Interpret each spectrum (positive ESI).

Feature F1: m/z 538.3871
strong (>30%): 184.0734 [C5H15NO4P+]
medium (5-30%): 538.3871 [precursor] 104.1072 [C5H14NO+] 185.0766
weak (<5%): 520.3774 [C27H55NO6P+] 124.9997 [C2H6O4P+] 355.3220 [C22H43O3+] 86.0969 258.1090
Assignment: Fragments are those of a lysophosphatidylcholine. Mass fits LPC 19:0, C27H56NO7P, as [M+H]+. Retention 7.9 min.

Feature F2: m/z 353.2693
strong (>30%): 261.2215 [C18H29O+] 135.1170 [C10H15+] 121.1013 [C9H13+] 149.1327 [C11H17+]
medium (5-30%): 107.0857 [C8H11+] 95.0852 [C7H11+] 93.0703 [C7H9+] 131.0855 [C10H11+] 109.1014 [C8H13+] 133.1013 [C10H13+]
Assignment: Ion C21H37O4+, likely [M+H]+ of C21H36O4; structure open. Likely class: Fatty Acyls. (p = 0.99). Retention 7.7 min.

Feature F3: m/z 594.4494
strong (>30%): 184.0735 [C5H15NO4P+] 594.4501 [precursor]
medium (5-30%): 104.1072 [C5H14NO+] 411.3837 [C26H51O3+] 185.0755 576.4380 [C31H63NO6P+]
weak (<5%): 258.1135 86.0958 155.0095 412.3827
Assignment: lysophosphatidylcholine; LPC 23:0; C31H64NO7P; [M+H]+. Retention 9.3 min.

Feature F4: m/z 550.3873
strong (>30%): 184.0735 [C5H15NO4P+]
medium (5-30%): 550.3878 [precursor] 104.1070 [C5H14NO+] 125.0001 [C2H6O4P+]
weak (<5%): 532.3760 [C28H55NO6P+] 86.0967 258.1099 185.0759 367.3196
Assignment: lysophosphatidylcholine; LPC 20:1; C28H56NO7P; [M+H]+. Retention 7.8 min.

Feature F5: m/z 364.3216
strong (>30%): 305.2477 [C20H33O2+]
medium (5-30%): 364.3207 [precursor] 306.2518 107.0862 [C8H11+] 121.1013 [C9H13+] 95.0870 93.0693 [C7H9+] 81.0714 135.1171 [C10H15+] 109.1011 [C8H13+]
Assignment: Ion C23H42NO2+, likely [M]+ of C23H42NO2; structure open. Likely class: Organonitrogen compounds. (p = 0.96). Retention 7.1 min.

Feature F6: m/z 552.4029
strong (>30%): 184.0735 [C5H15NO4P+] 552.4025 [precursor]
medium (5-30%): 104.1072 [C5H14NO+] 185.0765 534.3913 [C28H57NO6P+]
weak (<5%): 125.0000 [C2H6O4P+] 369.3365 [C23H45O3+] 258.1105 86.0970 535.3953
Assignment: Level 3: LPC 20:0 | C28H58NO7P | [M+H]+. Retention 8.3 min.

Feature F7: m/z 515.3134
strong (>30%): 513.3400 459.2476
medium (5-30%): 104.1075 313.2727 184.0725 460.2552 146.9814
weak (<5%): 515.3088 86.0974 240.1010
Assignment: Unknown. Retention 7.1 min.

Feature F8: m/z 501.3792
strong (>30%): 501.3786 [precursor] 427.3419 [C25H47O5+] 371.3161 [C22H43O4+] 335.2953 [C22H39O2+] 135.1172 [C10H15+] 409.3308 [C25H45O4+] 95.0857 [C7H11+] 307.3000 [C21H39O+] 121.1012 [C9H13+] 109.1010 [C8H13+]
Assignment: C28H53O7+ fits the precursor and fragments; [M+H]+ of C28H52O7. Structure not assigned. Retention 7.7 min.

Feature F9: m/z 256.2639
strong (>30%): 256.2636 [precursor]
medium (5-30%): 84.0809 [C5H10N+] 238.2542 [C16H32N+]
weak (<5%): 69.0704 [C5H9+]
Assignment: Ion C16H34NO+, likely [M+H]+ of C16H33NO; structure open. (p = 0.91). Retention 9.2 min.
Structure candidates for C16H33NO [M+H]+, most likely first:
  1-piperidin-2-ylundecan-1-ol, CCCCCCCCCCC(O)C1CCCCN1 0.07
  1-dodecyl-1-oxidopyrrolidin-1-ium, CCCCCCCCCCCC[N+]1([O-])CCCC1 0.04
  2-(4-nonylpiperidin-1-yl)ethanol, CCCCCCCCCC1CCN(CCO)CC1 0.04
  other 0.85

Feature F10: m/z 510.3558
strong (>30%): 369.3368 [C23H45O3+]
medium (5-30%): 370.3403 338.3430 [C22H44NO+] 508.5810 155.0112 [C3H8O5P+]
weak (<5%): 216.0637 109.0997 371.3427 339.3475 123.1168
Assignment: lysophosphatidylethanolamine; LPE 20:0; C25H52NO7P; [M+H]+. The spectrum gives chain length, not branching or attachment site. Retention 8.3 min.

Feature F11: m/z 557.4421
strong (>30%): 557.4418 [precursor] 483.4054 [C29H55O5+] 391.3572 [C26H47O2+] 427.3786 [C26H51O4+] 465.3946 [C29H53O4+]
medium (5-30%): 363.3632 [C25H47O+] 484.4084 373.3463 135.1169 [C10H15+] 392.3599
Assignment: Tentative composition C32H61O7+. (p = 0.56). Retention 8.9 min.

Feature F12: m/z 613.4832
strong (>30%): 613.4814 [precursor] 335.2585 [C21H35O3+]
medium (5-30%): 261.2208 [C18H29O+] 337.2736 [C21H37O3+] 595.4717 [C39H63O4+] 109.1006 [C8H13+] 336.2629 133.0999 161.1338 135.1185
Assignment: Ion C39H65O5+, likely [M+H]+ of C39H64O5; structure open. Likely class: Glycerolipids. (p = 0.93). Retention 9.6 min.

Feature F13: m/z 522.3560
strong (>30%): 184.0736 [C5H15NO4P+]
medium (5-30%): 522.3558 [precursor] 104.1073 [C5H14NO+] 185.0768 124.9998 [C2H6O4P+] 504.3450 [C26H51NO6P+]
weak (<5%): 339.2899 [C21H39O3+] 86.0969 258.1102
Assignment: Fragments are those of a lysophosphatidylcholine. Mass fits LPC 18:1, C26H52NO7P, as [M+H]+. Retention 7.2 min.

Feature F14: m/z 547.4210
strong (>30%): 455.3738 [C27H51O5+] 437.3627 [C27H49O4+] 529.4105 [C30H57O7+] 399.3474 [C24H47O4+] 456.3773
medium (5-30%): 363.3264 438.3666 335.3312 [C23H43O+] 530.4138 345.3159
Assignment: Ion C30H59O8+, likely [M+H]+ of C30H58O8; structure open. (p = 0.99). Retention 8.4 min.
Structure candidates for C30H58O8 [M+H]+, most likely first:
  bis(2,3-dihydroxypropyl) tetracosanedioate, O=C(CCCCCCCCCCCCCCCCCCCCCCC(=O)OCC(O)CO)OCC(O)CO 0.45
  other 0.55

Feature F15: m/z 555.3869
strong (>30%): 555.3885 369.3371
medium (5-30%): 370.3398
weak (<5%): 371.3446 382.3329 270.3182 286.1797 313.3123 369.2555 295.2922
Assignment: Unassigned. Retention 8.0 min.

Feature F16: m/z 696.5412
strong (>30%): 262.2534 [C18H32N+]
medium (5-30%): 516.4791 [C34H62NO2+] 263.2568 693.5213 518.4922 [C34H64NO2+] 517.4831 250.2506 280.2637 [C18H34NO+] 534.4865 696.5401 [precursor]
Assignment: Ion C40H74NO8+, likely [M+H]+ of C40H73NO8; structure open. (p = 0.98). Retention 10.0 min.

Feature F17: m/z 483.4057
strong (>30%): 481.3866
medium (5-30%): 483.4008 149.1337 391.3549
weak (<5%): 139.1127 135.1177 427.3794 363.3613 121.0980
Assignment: No confident match or formula. Retention 9.0 min.

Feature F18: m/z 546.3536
strong (>30%): 487.2793 [C23H45NaO7P+] 104.1073 [C5H14NO+]
medium (5-30%): 488.2840 546.3536 341.3055 [C21H41O3+] 146.9819 [C2H5NaO4P+]
weak (<5%): 506.3605 184.0743 489.2860 342.3088
Assignment: Lipid LPC 18:0 (C26H54NO7P, [M+Na]+), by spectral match. Branching and the place of the chain on the backbone are not determined. Retention 7.6 min.

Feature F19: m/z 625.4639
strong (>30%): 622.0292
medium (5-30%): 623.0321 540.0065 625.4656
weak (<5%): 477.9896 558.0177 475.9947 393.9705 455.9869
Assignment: No annotation. Retention 9.6 min.

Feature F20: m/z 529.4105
strong (>30%): 529.4104 [precursor] 455.3739 [C27H51O5+] 399.3477 [C24H47O4+] 363.3262 [C24H43O2+] 437.3628 [C27H49O4+] 335.3316 [C23H43O+]
medium (5-30%): 135.1169 [C10H15+] 345.3160 456.3773 109.1013 [C8H13+]
Assignment: Tentative composition C30H57O7+. (p = 0.56). Retention 8.3 min.

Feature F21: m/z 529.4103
strong (>30%): 455.3730 [C27H51O5+] 529.4104 [precursor] 399.3473 [C24H47O4+] 363.3256 [C24H43O2+] 437.3633 [C27H49O4+] 135.1167 [C10H15+] 335.3308 [C23H43O+] 109.1013 [C8H13+] 95.0858 [C7H11+] 345.3145
Assignment: Tentative composition C30H57O7+. (p = 0.56). Retention 8.2 min.

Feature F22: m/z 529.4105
strong (>30%): 455.3735 [C27H51O5+] 529.4100 [precursor] 363.3261 [C24H43O2+] 399.3475 [C24H47O4+] 437.3629 [C27H49O4+] 135.1168 [C10H15+] 335.3316 [C23H43O+] 109.1015 [C8H13+] 149.1326 [C11H17+] 95.0857 [C7H11+]
Assignment: Tentative composition C30H57O7+. (p = 0.56). Retention 8.2 min.

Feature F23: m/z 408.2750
strong (>30%): 130.0505 [C5H8NO3+] 148.0599 [C5H10NO4+] 84.0438 [C4H6NO+]
medium (5-30%): 102.0555 [C4H8NO2+] 93.0700 [C7H9+] 81.0712 131.0555 261.2227 121.1006 [C9H13+] 131.0830
Assignment: Ion C23H38NO5+, likely [M+H]+ of C23H37NO5; structure open. (p = 0.95). Retention 7.1 min.

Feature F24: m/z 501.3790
strong (>30%): 427.3425 [C25H47O5+] 371.3164 [C22H43O4+] 501.3793 [precursor] 335.2950 [C22H39O2+] 409.3324 [C25H45O4+] 135.1175 [C10H15+] 307.3003 [C21H39O+] 461.2643 317.2847 121.1016 [C9H13+]
Assignment: Best formula C28H52O7 as [M+H]+; not identified further. Retention 7.6 min.

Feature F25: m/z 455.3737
strong (>30%): 455.3736 [precursor]
medium (5-30%): 363.3254 [C24H43O2+] 135.1176 [C10H15+] 149.1329 [C11H17+] 399.3474 [C24H47O4+] 95.0857 [C7H11+] 109.1019 [C8H13+] 121.1011 [C9H13+] 335.3312 [C23H43O+] 139.1113 [C9H15O+]
Assignment: Tentative composition C27H51O5+. (p = 0.78). Retention 8.8 min.

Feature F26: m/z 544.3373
strong (>30%): 485.2644 [C23H43NaO7P+] 104.1071 [C5H14NO+] 486.2683
medium (5-30%): 544.3351 146.9817 [C2H5NaO4P+] 339.2889 [C21H39O3+] 541.3286 487.2713
weak (<5%): 340.2959 504.3449
Assignment: Ion C26H52NNaO7P+, likely [M+Na]+ of C26H52NO7P; structure open. Likely class: Glycerophospholipids. (p = 0.99). Retention 7.2 min.

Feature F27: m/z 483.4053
strong (>30%): 483.4053 [precursor]
medium (5-30%): 391.3582 [C26H47O2+] 427.3791 [C26H51O4+] 135.1175 [C10H15+] 121.1013 [C9H13+] 95.0864 [C7H11+] 109.1009 [C8H13+] 149.1327 [C11H17+] 373.3449 363.3631 [C25H47O+]
Assignment: Tentative composition C29H55O5+. (p = 0.74). Retention 9.4 min.

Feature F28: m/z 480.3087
strong (>30%): 339.2899 [C21H39O3+]
medium (5-30%): 340.2925 308.2948 [C20H38NO+] 313.2729 [C19H37O3+] 155.0107 [C3H8O5P+]
weak (<5%): 265.2533 [C18H33O+] 309.2998 173.0214 98.9841 341.2963
Assignment: [M+H]+ of LPE 18:1, C23H46NO7P (rule-based lipid annotation). The chain is known only by its carbons and double bonds. Retention 7.1 min.

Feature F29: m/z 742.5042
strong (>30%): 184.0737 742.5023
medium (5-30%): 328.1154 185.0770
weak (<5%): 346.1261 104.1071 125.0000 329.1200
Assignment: No confident match or formula. Retention 8.7 min.

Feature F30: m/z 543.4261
strong (>30%): 543.4274 [precursor] 469.3898 [C28H53O5+] 377.3431 [C25H45O2+] 413.3633 [C25H49O4+] 451.3777 [C28H51O4+] 149.1309 349.3478 [C24H45O+]
medium (5-30%): 95.0858 [C7H11+] 121.1017 [C9H13+] 470.3925
Assignment: Composition C31H59O7+; not identified further. This ion alone may not settle the call. (p = 0.91). Retention 8.7 min.

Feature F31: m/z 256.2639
strong (>30%): 256.2647 [precursor]
medium (5-30%): 238.2532 [C16H32N+] 84.0817 [C5H10N+] 83.0856 [C6H11+] 70.0660 [C4H8N+]
weak (<5%): 69.0703 [C5H9+] 97.1019 [C7H13+] 239.2540 95.0873 98.0987
Assignment: Ion C16H34NO+, likely [M+H]+ of C16H33NO; structure open. (p = 0.99). Retention 9.2 min.

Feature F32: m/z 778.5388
strong (>30%): 184.0738 [C5H15NO4P+]
medium (5-30%): 778.5388 [precursor] 185.0768
weak (<5%): 124.9999 86.0969
Assignment: [M+H]+ of PC 36:6, C44H76NO8P (rule-based lipid annotation). Retention 9.8 min.

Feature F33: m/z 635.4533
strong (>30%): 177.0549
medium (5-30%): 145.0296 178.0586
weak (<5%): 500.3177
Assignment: Not annotated. Retention 9.9 min.

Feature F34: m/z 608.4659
strong (>30%): 184.0737 [C5H15NO4P+] 608.4670 [precursor]
medium (5-30%): 104.1068 [C5H14NO+] 590.4532 [C32H65NO6P+] 185.0742
weak (<5%): 258.1124 425.4007 125.0003 591.4613 86.0963
Assignment: [M+H]+ of LPC 24:0, C32H66NO7P (rule-based lipid annotation). The spectrum gives chain length, not branching or attachment site. Retention 10.0 min.

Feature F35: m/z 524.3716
strong (>30%): 184.0736 [C5H15NO4P+]
medium (5-30%): 524.3715 [precursor] 104.1072 [C5H14NO+] 185.0767 124.9999 [C2H6O4P+]
weak (<5%): 506.3612 [C26H53NO6P+] 341.3054 [C21H41O3+] 86.0969 258.1101
Assignment: Level 3: LPC 18:0 | C26H54NO7P | [M+H]+. Retention 7.7 min.

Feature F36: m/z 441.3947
strong (>30%): 441.3941 [precursor]
medium (5-30%): 97.1011 [C7H13+] 349.3467 [C24H45O+] 135.1172 [C10H15+] 149.1333 [C11H17+] 95.0859 [C7H11+] 83.0857 [C6H11+] 121.1020 [C9H13+] 139.1114 [C9H15O+] 109.1016 [C8H13+]
Assignment: Composition C27H53O4+; not identified further. (p = 0.98). Retention 9.1 min.

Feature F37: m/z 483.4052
strong (>30%): 483.4059 [precursor] 391.3581 [C26H47O2+] 481.3877
medium (5-30%): 121.1016 [C9H13+] 135.1167 [C10H15+] 109.1016 [C8H13+] 95.0862 [C7H11+] 97.1012 [C7H13+] 363.3578 149.1317 [C11H17+]
Assignment: Tentative composition C29H55O5+. (p = 0.74). Retention 9.4 min.

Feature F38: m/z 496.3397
strong (>30%): 184.0734 [C5H15NO4P+] 494.5674
medium (5-30%): 104.1073 [C5H14NO+] 86.0586 313.2763 [C22H35N+•] 496.3417 [precursor] 185.0768
weak (<5%): 351.1949 155.0108 [C3H8O5P+] 493.3165
Assignment: Fragments are those of a lysophosphatidylcholine. Mass fits LPC 16:0, C24H50NO7P, as [M+H]+. Branching and the place of the chain on the backbone are not determined. Retention 7.3 min.

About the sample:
Source given for the study: food metagenome
Mass spectrometer: maXis
Preparation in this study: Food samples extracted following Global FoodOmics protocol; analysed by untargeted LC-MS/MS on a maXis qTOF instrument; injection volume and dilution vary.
Material: black chia seeds
Data set: GFOP - subsets - Qemistree
